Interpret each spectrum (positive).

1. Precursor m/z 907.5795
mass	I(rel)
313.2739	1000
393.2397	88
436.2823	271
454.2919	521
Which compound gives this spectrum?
The ion is C42H89N2O14P2+. Likely class: Glycerophospholipids. RT = 10.3 min.
Peak assignments: 454.2919 C21H45NO7P+ | 436.2823 C21H43NO6P+ | 313.2739 C19H37O3+

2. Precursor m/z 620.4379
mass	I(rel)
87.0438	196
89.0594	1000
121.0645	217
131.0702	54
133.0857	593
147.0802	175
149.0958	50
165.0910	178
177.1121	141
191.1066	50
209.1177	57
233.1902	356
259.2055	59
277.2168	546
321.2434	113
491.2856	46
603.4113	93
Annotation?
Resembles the [M+NH4]+ spectrum of Nonoxynol-9 (CCCCCCCCCc1ccc(OCCOCCOCCOCCOCCOCCOCCOCCOCCO)cc1, m/z 634.4525); the precursor differs by -CH2. That gives C32H58O10 ([M+NH4]+). Likely change: one CH2 fewer (demethylated form or lower homolog). The formula is firmer than the structure. RT = 10.2 min.
Peak assignments: 603.4113 C32H59O10+ | 491.2856 C24H43O10+ | 321.2434 C20H33O3+ | 277.2168 C18H29O2+ | 259.2055 C18H27O+ | 233.1902 C16H25O+ | 209.1177 C12H17O3+ | 191.1066 C12H15O2+ | 177.1121 C8H17O4+ | 165.0910 C10H13O2+ | 149.0958 C10H13O+ | 147.0802 C10H11O+ | 133.0857 C6H13O3+ | 131.0702 C6H11O3+ | 121.0645 C8H9O+ | 89.0594 C4H9O2+ | 87.0438 C4H7O2+

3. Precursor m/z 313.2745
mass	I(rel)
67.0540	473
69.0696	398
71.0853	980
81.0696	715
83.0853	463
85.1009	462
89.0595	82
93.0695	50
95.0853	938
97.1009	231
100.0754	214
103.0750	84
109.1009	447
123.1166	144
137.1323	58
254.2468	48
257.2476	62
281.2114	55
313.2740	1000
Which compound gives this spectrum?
The ion is C19H37O3+. Likely class: Glycerolipids. RT = 10.1 min.
Peak assignments: 313.2740 C19H37O3+ precursor | 257.2476 C16H33O2+ | 137.1323 C10H17+ | 123.1166 C9H15+ | 109.1009 C8H13+ | 103.0750 C5H11O2+ | 97.1009 C7H13+ | 95.0853 C7H11+ | 93.0695 C7H9+ | 85.1009 C6H13+ | 83.0853 C6H11+ | 81.0696 C6H9+ | 71.0853 C5H11+ | 69.0696 C5H9+ | 67.0540 C5H7+

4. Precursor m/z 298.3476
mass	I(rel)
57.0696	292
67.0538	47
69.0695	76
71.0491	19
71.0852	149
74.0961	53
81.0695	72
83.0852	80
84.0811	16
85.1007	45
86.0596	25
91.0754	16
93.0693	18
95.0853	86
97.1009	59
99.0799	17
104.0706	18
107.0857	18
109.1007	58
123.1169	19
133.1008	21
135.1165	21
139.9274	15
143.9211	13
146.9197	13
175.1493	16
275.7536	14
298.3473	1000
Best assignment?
The ion is C20H44N+. RT = 10.1 min.
Peak assignments: 298.3473 C20H44N+ precursor | 97.1009 C7H13+ | 85.1007 C6H13+ | 83.0852 C6H11+ | 74.0961 C4H12N+ | 71.0852 C5H11+ | 69.0695 C5H9+ | 57.0696 C4H9+

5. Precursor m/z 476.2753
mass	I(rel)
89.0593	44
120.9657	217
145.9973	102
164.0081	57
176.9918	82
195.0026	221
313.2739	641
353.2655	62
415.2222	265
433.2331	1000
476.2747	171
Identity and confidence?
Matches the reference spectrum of LPE 16:0: C21H44NO7P, ion [M+Na]+. Branching and the place of the chain on the backbone are not determined. (lysophosphatidylethanolamine). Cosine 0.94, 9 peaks. RT = 10.3 min.
Peak assignments: 476.2747 C21H44NNaO7P+ precursor | 433.2331 C19H39NaO7P+ | 415.2222 C19H37NaO6P+ | 353.2655 C19H38NaO4+ | 313.2739 C19H37O3+ | 195.0026 C3H9NaO6P+ | 176.9918 C3H7NaO5P+ | 164.0081 C2H8NNaO4P+ | 145.9973 C2H6NNaO3P+

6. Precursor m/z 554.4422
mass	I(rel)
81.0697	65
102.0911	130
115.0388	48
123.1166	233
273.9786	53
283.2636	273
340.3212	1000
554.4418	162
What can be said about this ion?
The ion is C32H60NO6+. Likely class: Fatty Acyls. RT = 10.3 min.
Peak assignments: 554.4418 C32H60NO6+ precursor | 340.3212 C21H42NO2+ | 283.2636 C18H35O2+ | 123.1166 C9H15+ | 115.0388 C5H7O3+ | 102.0911 C5H12NO+ | 81.0697 C6H9+

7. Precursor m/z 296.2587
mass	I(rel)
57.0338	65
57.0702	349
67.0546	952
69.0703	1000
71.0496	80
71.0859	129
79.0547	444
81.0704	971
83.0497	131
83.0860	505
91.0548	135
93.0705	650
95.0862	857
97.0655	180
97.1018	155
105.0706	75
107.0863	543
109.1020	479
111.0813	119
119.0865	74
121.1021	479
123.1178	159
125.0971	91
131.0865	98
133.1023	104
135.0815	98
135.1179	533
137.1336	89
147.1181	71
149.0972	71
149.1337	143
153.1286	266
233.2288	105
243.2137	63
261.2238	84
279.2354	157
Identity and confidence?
The ion is C18H34NO2+. RT = 10.0 min.
Peak assignments: 131.0865 C10H11+ | 125.0971 C8H13O+ | 123.1178 C9H15+ | 121.1021 C9H13+ | 119.0865 C9H11+ | 111.0813 C7H11O+ | 109.1020 C8H13+ | 107.0863 C8H11+ | 105.0706 C8H9+ | 97.1018 C7H13+ | 97.0655 C6H9O+ | 95.0862 C7H11+ | 93.0705 C7H9+ | 91.0548 C7H7+ | 83.0860 C6H11+ | 83.0497 C5H7O+ | 81.0704 C6H9+ | 79.0547 C6H7+ | 71.0859 C5H11+ | 71.0496 C4H7O+ | 69.0703 C5H9+ | 67.0546 C5H7+ | 57.0702 C4H9+ | 57.0338 C3H5O+

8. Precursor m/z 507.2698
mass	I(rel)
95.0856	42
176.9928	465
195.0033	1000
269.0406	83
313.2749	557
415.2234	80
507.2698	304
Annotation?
[M+Na]+ of LPG 16:0, C22H45O9P. RT = 10.1 min.
Peak assignments: 507.2698 C22H45NaO9P+ precursor | 313.2749 C19H37O3+ | 269.0406 C6H15NaO8P+ | 195.0033 C3H9NaO6P+ | 176.9928 C3H7NaO5P+ | 95.0856 C7H11+

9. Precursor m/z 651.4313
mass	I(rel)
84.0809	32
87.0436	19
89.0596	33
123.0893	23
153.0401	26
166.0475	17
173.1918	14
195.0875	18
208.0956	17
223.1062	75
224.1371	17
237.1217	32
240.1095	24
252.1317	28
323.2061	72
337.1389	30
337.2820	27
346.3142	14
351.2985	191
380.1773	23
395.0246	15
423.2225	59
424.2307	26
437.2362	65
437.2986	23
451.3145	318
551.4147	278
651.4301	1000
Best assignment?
Ion C32H60N4NaO8+, likely [M+Na]+ of C32H60N4O8; structure open. Likely class: Fatty Acyls. RT = 10.0 min.
Peak assignments: 651.4301 C32H60N4NaO8+ precursor | 437.2362 C19H34N4NaO6+ | 424.2307 C20H35NNaO7+ | 423.2225 C18H32N4NaO6+ | 351.2985 C19H40N2NaO2+ | 337.1389 C16H21N2O6+ | 252.1317 C10H19N3NaO3+ | 237.1217 C10H18N2NaO3+ | 224.1371 C9H19N3NaO2+ | 223.1062 C9H16N2NaO3+ | 195.0875 C8H11N4O2+ | 166.0475 C6H9NNaO3+ | 123.0893 C5H12N2Na+ | 87.0436 C4H7O2+ | 84.0809 C5H10N+
Possible structures for C32H60N4O8 [M+Na]+ (probability): CC(C)CCCCCCCCCCC(=O)N(O)CCCCCNC(=O)CCC(=O)N(O)CCCCCNC(=O)CCC(=O)O: 0.22 | CCCCCCCCCCCCCC(=O)N(O)CCCCCNC(=O)CCC(=O)N(O)CCCCCNC(=O)CCC(=O)O (in silico): 0.05 | something else: 0.73

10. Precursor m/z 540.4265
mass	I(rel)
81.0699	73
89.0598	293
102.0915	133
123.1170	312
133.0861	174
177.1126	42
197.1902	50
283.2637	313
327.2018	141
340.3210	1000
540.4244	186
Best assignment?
Ion C31H58NO6+, likely [M+H]+ of C31H57NO6; structure open. Likely class: Fatty Acyls. RT = 10.0 min.
Peak assignments: 540.4244 C31H58NO6+ precursor | 340.3210 C21H42NO2+ | 283.2637 C18H35O2+ | 197.1902 C13H25O+ | 123.1170 C9H15+ | 102.0915 C5H12NO+ | 81.0699 C6H9+
Possible structures for C31H57NO6 [M+H]+ (probability): CCCCCCCCCCCCCCCC(=O)OCCN1C(C)(C)CC(OC(=O)CCC(=O)O)CC1(C)C (in silico): 0.23 | something else: 0.77

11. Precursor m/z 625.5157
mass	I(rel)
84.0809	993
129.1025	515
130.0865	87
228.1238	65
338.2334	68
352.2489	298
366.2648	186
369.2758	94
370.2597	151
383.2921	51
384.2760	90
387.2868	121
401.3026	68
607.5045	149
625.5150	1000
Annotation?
Ion C36H69N2O6+, likely [M+H]+ of C36H68N2O6; structure open. RT = 10.1 min.
Peak assignments: 625.5150 C36H69N2O6+ precursor | 607.5045 C36H67N2O5+ | 401.3026 C21H41N2O5+ | 387.2868 C20H39N2O5+ | 384.2760 C21H38NO5+ | 383.2921 C21H39N2O4+ | 370.2597 C20H36NO5+ | 369.2758 C20H37N2O4+ | 366.2648 C21H36NO4+ | 352.2489 C20H34NO4+ | 338.2334 C19H32NO4+ | 228.1238 C11H18NO4+ | 130.0865 C6H12NO2+ | 129.1025 C6H13N2O+ | 84.0809 C5H10N+

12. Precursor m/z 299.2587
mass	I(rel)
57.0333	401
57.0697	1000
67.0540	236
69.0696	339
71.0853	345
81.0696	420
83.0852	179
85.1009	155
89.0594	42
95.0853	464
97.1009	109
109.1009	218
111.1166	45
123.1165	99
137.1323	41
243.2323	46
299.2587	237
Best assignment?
The ion is C18H35O3+. Likely class: Glycerolipids. RT = 10.2 min.
Peak assignments: 299.2587 C18H35O3+ precursor | 243.2323 C15H31O2+ | 137.1323 C10H17+ | 123.1165 C9H15+ | 111.1166 C8H15+ | 109.1009 C8H13+ | 97.1009 C7H13+ | 95.0853 C7H11+ | 85.1009 C6H13+ | 83.0852 C6H11+ | 81.0696 C6H9+ | 71.0853 C5H11+ | 69.0696 C5H9+ | 67.0540 C5H7+ | 57.0697 C4H9+ | 57.0333 C3H5O+

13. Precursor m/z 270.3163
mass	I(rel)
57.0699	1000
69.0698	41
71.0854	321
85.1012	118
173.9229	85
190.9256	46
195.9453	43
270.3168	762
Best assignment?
The ion is C18H40N+. Likely class: Organonitrogen compounds. RT = 10.0 min.
Peak assignments: 270.3168 C18H40N+ precursor | 85.1012 C6H13+ | 71.0854 C5H11+ | 69.0698 C5H9+ | 57.0699 C4H9+

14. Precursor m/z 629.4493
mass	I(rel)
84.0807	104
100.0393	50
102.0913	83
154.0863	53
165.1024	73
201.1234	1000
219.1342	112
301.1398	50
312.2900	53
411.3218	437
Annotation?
Ion C32H61N4O8+, likely [M+H]+ of C32H60N4O8; structure open. Likely class: Fatty Acyls. RT = 10.0 min.
Peak assignments: 411.3218 C23H43N2O4+ | 312.2900 C19H38NO2+ | 301.1398 C13H21N2O6+ | 219.1342 C9H19N2O4+ | 201.1234 C9H17N2O3+ | 165.1024 C9H13N2O+ | 154.0863 C8H12NO2+ | 102.0913 C5H12NO+ | 100.0393 C4H6NO2+ | 84.0807 C5H10N+
Possible structures for C32H60N4O8 [M+H]+ (probability): CC(C)CCCCCCCCCCC(=O)N(O)CCCCCNC(=O)CCC(=O)N(O)CCCCCNC(=O)CCC(=O)O: 0.14 | CCCCCCCCCCCCCC(=O)N(O)CCCCCNC(=O)CCC(=O)N(O)CCCCCNC(=O)CCC(=O)O (in silico): 0.05 | something else: 0.81

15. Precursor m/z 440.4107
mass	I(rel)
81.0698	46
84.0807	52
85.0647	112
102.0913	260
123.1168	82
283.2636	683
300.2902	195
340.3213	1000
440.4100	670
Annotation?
Ion C27H54NO3+, likely [M+H]+ of C27H53NO3; structure open. RT = 9.9 min.
Peak assignments: 440.4100 C27H54NO3+ precursor | 340.3213 C21H42NO2+ | 300.2902 C18H38NO2+ | 283.2636 C18H35O2+ | 123.1168 C9H15+ | 102.0913 C5H12NO+ | 85.0647 C5H9O+ | 84.0807 C5H10N+ | 81.0698 C6H9+
Possible structures for C27H53NO3 [M+H]+ (probability): CCCCCCCCCCCCCCCC(=O)OCCN1C(C)(C)CC(O)CC1(C)C (in silico): 0.20 | something else: 0.80

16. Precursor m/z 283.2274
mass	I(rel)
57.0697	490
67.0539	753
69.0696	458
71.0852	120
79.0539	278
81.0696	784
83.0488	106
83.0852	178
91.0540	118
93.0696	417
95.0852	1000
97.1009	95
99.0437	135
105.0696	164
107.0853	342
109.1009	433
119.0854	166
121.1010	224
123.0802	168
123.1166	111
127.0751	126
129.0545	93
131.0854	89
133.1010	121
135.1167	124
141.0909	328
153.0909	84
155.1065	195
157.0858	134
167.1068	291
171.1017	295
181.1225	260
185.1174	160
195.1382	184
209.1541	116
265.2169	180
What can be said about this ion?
The ion is C17H31O3+. RT = 10.0 min.
Peak assignments: 265.2169 C17H29O2+ | 209.1541 C13H21O2+ | 195.1382 C12H19O2+ | 185.1174 C10H17O3+ | 181.1225 C11H17O2+ | 171.1017 C9H15O3+ | 167.1068 C10H15O2+ | 157.0858 C8H13O3+ | 155.1065 C9H15O2+ | 153.0909 C9H13O2+ | 141.0909 C8H13O2+ | 135.1167 C10H15+ | 133.1010 C10H13+ | 131.0854 C10H11+ | 129.0545 C6H9O3+ | 127.0751 C7H11O2+ | 123.1166 C9H15+ | 123.0802 C8H11O+ | 121.1010 C9H13+ | 119.0854 C9H11+ | 109.1009 C8H13+ | 107.0853 C8H11+ | 105.0696 C8H9+ | 99.0437 C5H7O2+ | 97.1009 C7H13+ | 95.0852 C7H11+ | 93.0696 C7H9+ | 91.0540 C7H7+ | 83.0852 C6H11+ | 83.0488 C5H7O+ | 81.0696 C6H9+ | 79.0539 C6H7+ | 71.0852 C5H11+ | 69.0696 C5H9+ | 67.0539 C5H7+ | 57.0697 C4H9+

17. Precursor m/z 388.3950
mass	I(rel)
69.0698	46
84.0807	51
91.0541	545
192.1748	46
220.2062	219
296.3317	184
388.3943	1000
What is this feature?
The ion is C27H50N+. Likely class: Benzene and substituted derivatives. RT = 10.3 min.
Peak assignments: 388.3943 C27H50N+ precursor | 296.3317 C20H42N+ | 220.2062 C15H26N+ | 192.1748 C13H22N+ | 91.0541 C7H7+ | 84.0807 C5H10N+ | 69.0698 C5H9+

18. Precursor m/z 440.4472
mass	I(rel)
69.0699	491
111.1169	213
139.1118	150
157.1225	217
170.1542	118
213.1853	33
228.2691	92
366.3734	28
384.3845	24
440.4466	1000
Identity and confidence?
Tentative composition C28H58NO2+. RT = 10.2 min.
Peak assignments: 440.4466 C28H58NO2+ precursor | 384.3845 C24H50NO2+ | 366.3734 C24H48NO+ | 228.2691 C15H34N+ | 213.1853 C13H25O2+ | 170.1542 C10H20NO+ | 157.1225 C9H17O2+ | 139.1118 C9H15O+ | 111.1169 C8H15+ | 69.0699 C5H9+

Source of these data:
Source: Streptomyces coelicolor
MS platform: Orbitrap ID-X
Study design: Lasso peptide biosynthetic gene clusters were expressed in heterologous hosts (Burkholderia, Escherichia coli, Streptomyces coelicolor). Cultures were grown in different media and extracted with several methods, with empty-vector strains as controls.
Method: Orbitrap ID-X LC-MS/MS
Extract: butanol
Dataset: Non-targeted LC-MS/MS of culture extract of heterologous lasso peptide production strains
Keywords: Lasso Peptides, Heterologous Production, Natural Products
